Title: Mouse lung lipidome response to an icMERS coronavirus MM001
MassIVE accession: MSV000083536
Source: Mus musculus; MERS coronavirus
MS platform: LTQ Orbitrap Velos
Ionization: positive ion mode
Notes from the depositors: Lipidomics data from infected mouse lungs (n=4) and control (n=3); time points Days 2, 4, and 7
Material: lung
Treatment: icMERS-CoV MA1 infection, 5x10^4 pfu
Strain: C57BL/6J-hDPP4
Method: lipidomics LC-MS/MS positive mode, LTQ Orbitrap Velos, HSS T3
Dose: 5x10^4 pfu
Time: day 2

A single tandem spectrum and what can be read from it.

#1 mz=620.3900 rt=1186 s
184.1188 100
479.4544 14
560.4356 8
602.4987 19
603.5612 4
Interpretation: No confident match or formula.
